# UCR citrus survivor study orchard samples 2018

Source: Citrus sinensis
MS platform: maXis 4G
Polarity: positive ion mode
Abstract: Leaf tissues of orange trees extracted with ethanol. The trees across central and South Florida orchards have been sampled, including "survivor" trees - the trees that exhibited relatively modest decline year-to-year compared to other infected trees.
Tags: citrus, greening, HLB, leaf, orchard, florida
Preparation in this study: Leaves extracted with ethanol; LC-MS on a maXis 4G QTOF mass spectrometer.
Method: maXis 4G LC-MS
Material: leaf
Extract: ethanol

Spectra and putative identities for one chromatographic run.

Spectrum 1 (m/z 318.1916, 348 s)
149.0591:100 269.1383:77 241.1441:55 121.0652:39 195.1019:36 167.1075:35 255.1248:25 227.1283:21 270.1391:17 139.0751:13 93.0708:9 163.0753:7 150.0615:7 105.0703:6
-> Ion C15H28NO6+, likely [M+NH4]+ of C15H24O6; structure open. Confidence 0.99.
Assigned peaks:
- 93.0708 C7H9+
- 105.0703 C8H9+
- 121.0652 C8H9O+ (loss of C7H19NO5)
- 139.0751 C8H11O2+ (loss of C7H17NO4)
- 149.0591 C9H9O2+ (loss of C6H19NO4)
- 163.0753 C10H11O2+ (loss of C5H17NO4)
- 167.1075 C10H15O2+ (loss of C5H13NO4)
- 227.1283 C12H19O4+ (loss of C3H9NO2)
- 241.1441 C13H21O4+ (loss of C2H7NO2)
- 269.1383 C14H21O5+ (loss of CH7NO)

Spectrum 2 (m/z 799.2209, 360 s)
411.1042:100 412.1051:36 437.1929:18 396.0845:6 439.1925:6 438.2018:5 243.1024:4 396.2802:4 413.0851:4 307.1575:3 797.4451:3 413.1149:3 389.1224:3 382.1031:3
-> Ion formula C40H40NaO16+; adduct and structure open. Confidence 0.98.
Assigned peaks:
- 243.1024 C15H15O3+
- 411.1042 C20H20NaO8+
- 437.1929 C24H30NaO6+

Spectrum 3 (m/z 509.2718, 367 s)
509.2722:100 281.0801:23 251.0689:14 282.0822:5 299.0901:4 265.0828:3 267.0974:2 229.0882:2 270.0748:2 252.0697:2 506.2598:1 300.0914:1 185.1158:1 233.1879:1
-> Not annotated.

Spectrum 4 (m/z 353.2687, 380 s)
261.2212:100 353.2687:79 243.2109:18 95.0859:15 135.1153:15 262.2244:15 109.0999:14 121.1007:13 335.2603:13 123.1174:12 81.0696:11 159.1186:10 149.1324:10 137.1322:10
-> Ion formula C21H37O4+; adduct and structure open. Likely class: Fatty Acyls. Confidence 1.00.
Assigned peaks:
- 81.0696 C6H9+
- 95.0859 C7H11+
- 121.1007 C9H13+
- 123.1174 C9H15+
- 137.1322 C10H17+
- 149.1324 C11H17+
- 243.2109 C18H27+ (loss of C3H10O4)
- 261.2212 C18H29O+ (loss of C3H8O3)
- 353.2687 C21H37O4+ precursor

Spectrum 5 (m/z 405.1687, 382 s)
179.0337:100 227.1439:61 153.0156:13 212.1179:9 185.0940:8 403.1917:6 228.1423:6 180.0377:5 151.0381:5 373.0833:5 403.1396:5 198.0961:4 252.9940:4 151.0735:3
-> Unknown.

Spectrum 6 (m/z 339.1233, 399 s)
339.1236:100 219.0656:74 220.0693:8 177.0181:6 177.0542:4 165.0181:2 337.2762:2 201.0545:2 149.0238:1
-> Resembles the [M+H]+ spectrum of Isobavachromene (CC1(C)C=Cc2c(ccc(C(=O)C=Cc3ccc(O)cc3)c2O)O1, m/z 323.1278); the precursor differs by +O. 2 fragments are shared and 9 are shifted. Formula C20H18O5, [M+H]+. Likely change: an extra oxygen (hydroxylated or oxidized form). Treat the relationship as a lead only.
Assigned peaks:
- 149.0238 C8H5O3+ (loss of C12H14O2)
- 165.0181 C8H5O4+ (loss of C12H14O)
- 177.0181 C9H5O4+ (loss of C11H14O)
- 177.0542 C10H9O3+ (loss of C10H10O2)
- 201.0545 C12H9O3+ (loss of C8H10O2)
- 219.0656 C12H11O4+ (loss of C8H8O)
- 339.1236 C20H19O5+ precursor

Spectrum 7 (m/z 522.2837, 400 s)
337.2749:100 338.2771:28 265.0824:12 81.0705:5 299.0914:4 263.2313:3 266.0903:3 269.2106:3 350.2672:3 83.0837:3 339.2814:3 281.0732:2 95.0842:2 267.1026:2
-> Ion formula C24H45NO9P+; adduct and structure open. Confidence 0.99.
Assigned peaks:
- 81.0705 C6H9+
- 265.0824 C10H18O6P+
- 337.2749 C21H37O3+ (loss of C3H8NO6P)

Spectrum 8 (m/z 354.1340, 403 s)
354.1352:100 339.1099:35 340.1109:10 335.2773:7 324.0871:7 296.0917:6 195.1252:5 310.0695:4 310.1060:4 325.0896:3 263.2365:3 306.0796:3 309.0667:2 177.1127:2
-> Ion formula C20H20NO5+; adduct and structure open. Confidence 0.99.
Assigned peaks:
- 296.0917 C17H14NO4+ (loss of C3H6O)
- 310.0695 C17H12NO5+ (loss of C3H8)
- 310.1060 C18H16NO4+ (loss of C2H4O)
- 324.0871 C18H14NO5+ (loss of C2H6)
- 339.1099 C19H17NO5+•
- 354.1352 C20H20NO5+ precursor

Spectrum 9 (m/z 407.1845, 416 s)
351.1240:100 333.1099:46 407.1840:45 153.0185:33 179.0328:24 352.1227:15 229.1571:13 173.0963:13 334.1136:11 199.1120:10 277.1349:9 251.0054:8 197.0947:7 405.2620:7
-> Not annotated.

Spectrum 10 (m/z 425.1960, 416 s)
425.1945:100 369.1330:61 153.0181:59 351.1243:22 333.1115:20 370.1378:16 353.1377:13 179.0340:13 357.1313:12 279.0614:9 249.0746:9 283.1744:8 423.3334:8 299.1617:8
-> Ion C25H29O6+, likely [M+H]+ of C25H28O6; structure open. Confidence 0.95.
Assigned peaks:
- 153.0181 C7H5O4+
- 179.0340 C9H7O4+
- 249.0746 C13H13O5+ (loss of C12H16O)
- 351.1243 C21H19O5+ (loss of C4H10O)
- 353.1377 C21H21O5+ (loss of C4H8O)
- 369.1330 C21H21O6+ (loss of C4H8)
- 425.1945 C25H29O6+ precursor

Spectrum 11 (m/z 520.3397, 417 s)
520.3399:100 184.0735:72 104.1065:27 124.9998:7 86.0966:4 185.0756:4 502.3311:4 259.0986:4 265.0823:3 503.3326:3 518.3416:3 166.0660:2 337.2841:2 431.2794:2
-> lysophosphatidylcholine; LPC 18:2; C26H50NO7P; [M+H]+.
Assigned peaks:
- 86.0966 C5H12N+
- 104.1065 C5H14NO+
- 124.9998 C2H6O4P+
- 184.0735 C5H15NO4P+
- 265.0823 C10H18O6P+
- 502.3311 C26H49NO6P+ (loss of H2O)
- 520.3399 C26H51NO7P+ precursor

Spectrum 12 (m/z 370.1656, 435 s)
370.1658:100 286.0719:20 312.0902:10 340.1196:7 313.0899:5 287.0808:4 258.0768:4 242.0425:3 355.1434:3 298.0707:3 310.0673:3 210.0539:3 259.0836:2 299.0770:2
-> Ion C21H24NO5+, likely [M+H]+ of C21H23NO5; structure open. Confidence 0.95.
Assigned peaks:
- 210.0539 C13H8NO2+ (loss of C8H16O3)
- 258.0768 C14H12NO4+ (loss of C7H12O)
- 259.0836 C14H13NO4+•
- 286.0719 C15H12NO5+ (loss of C6H12)
- 298.0707 C16H12NO5+ (loss of C5H12)
- 340.1196 C19H18NO5+ (loss of C2H6)
- 370.1658 C21H24NO5+ precursor

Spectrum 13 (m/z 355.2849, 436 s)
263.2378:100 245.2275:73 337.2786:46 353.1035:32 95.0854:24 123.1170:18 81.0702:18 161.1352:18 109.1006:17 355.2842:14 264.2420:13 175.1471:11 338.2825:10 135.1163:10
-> Ion C21H39O4+, likely [M+H]+ of C21H38O4; structure open. Confidence 0.96.
Assigned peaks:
- 81.0702 C6H9+
- 95.0854 C7H11+
- 109.1006 C8H13+
- 123.1170 C9H15+
- 135.1163 C10H15+
- 245.2275 C18H29+ (loss of C3H10O4)
- 263.2378 C18H31O+ (loss of C3H8O3)
- 355.2842 C21H39O4+ precursor

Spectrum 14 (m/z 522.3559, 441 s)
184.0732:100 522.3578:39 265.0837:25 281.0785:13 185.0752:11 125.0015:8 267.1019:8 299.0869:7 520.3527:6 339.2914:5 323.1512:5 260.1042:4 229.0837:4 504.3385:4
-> Ion formula C26H53NO7P+; adduct and structure open. Confidence 1.00.
Assigned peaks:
- 184.0732 C5H15NO4P+
- 229.0837 C7H18O6P+
- 260.1042 C11H19NO4P+
- 265.0837 C10H18O6P+
- 281.0785 C10H18O7P+

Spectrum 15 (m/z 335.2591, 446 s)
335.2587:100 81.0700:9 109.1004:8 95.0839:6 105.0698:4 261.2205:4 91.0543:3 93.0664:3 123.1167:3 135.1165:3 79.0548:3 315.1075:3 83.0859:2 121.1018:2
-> Ion formula C21H35O3+; adduct and structure open. Confidence 0.92.
Assigned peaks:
- 79.0548 C6H7+
- 81.0700 C6H9+
- 83.0859 C6H11+
- 91.0543 C7H7+
- 105.0698 C8H9+
- 109.1004 C8H13+
- 121.1018 C9H13+
- 123.1167 C9H15+
- 135.1165 C10H15+
- 261.2205 C18H29O+ (loss of C3H6O2)
- 335.2587 C21H35O3+ precursor

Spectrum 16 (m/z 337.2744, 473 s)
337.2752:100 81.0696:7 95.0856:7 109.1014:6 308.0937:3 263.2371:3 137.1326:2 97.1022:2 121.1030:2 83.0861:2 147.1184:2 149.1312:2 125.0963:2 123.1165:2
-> Ion formula C21H37O3+; adduct and structure open. Confidence 1.00.
Assigned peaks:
- 81.0696 C6H9+
- 83.0861 C6H11+
- 95.0856 C7H11+
- 109.1014 C8H13+
- 123.1165 C9H15+
- 125.0963 C8H13O+
- 137.1326 C10H17+
- 263.2371 C18H31O+ (loss of C3H6O2)
- 337.2752 C21H37O3+ precursor

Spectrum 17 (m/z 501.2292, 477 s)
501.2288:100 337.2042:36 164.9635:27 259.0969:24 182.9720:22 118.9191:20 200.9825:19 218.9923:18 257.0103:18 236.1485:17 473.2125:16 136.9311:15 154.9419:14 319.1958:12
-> Unknown.

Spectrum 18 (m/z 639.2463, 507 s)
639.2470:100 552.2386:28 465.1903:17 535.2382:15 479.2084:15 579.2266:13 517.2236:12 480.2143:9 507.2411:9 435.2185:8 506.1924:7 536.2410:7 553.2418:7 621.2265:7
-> Ion C35H35N4O8+, likely [M+H]+ of C35H34N4O8; structure open. Confidence 0.91.
Assigned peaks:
- 506.1924 C27H28N3O7+ (loss of C8H7NO)
- 552.2386 C34H34NO6+ (loss of CHN3O2)
- 579.2266 C33H31N4O6+ (loss of C2H4O2)
- 639.2470 C35H35N4O8+ precursor

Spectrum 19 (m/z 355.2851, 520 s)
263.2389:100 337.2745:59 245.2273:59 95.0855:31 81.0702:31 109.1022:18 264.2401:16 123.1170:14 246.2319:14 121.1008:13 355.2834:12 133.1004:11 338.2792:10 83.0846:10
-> Lipid MG 18:2 (C21H38O4, [M+H]+), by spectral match.
Assigned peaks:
- 81.0702 C6H9+
- 83.0846 C6H11+
- 95.0855 C7H11+
- 109.1022 C8H13+
- 121.1008 C9H13+
- 123.1170 C9H15+
- 133.1004 C10H13+
- 245.2273 C18H29+ (loss of C3H10O4)
- 337.2745 C21H37O3+ (loss of H2O)
- 355.2834 C21H39O4+ precursor

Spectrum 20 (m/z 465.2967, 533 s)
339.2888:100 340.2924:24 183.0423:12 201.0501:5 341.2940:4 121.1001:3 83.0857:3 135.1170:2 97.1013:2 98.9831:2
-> Ion C23H46O7P+, likely [M+H]+ of C23H45O7P; structure open. Confidence 0.99.
Ranked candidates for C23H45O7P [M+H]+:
- CCCCCCCCC=CCCCCCCCC(=O)OCC(O)COP(=O)(O)OCC 0.48
- CCCCCCCCC=CCCCCCCCC(=O)OCC(O)COP(=O)(OC)OC 0.19
- other 0.33
Assigned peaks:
- 183.0423 C5H12O5P+
- 339.2888 C21H39O3+ (loss of C2H7O4P)
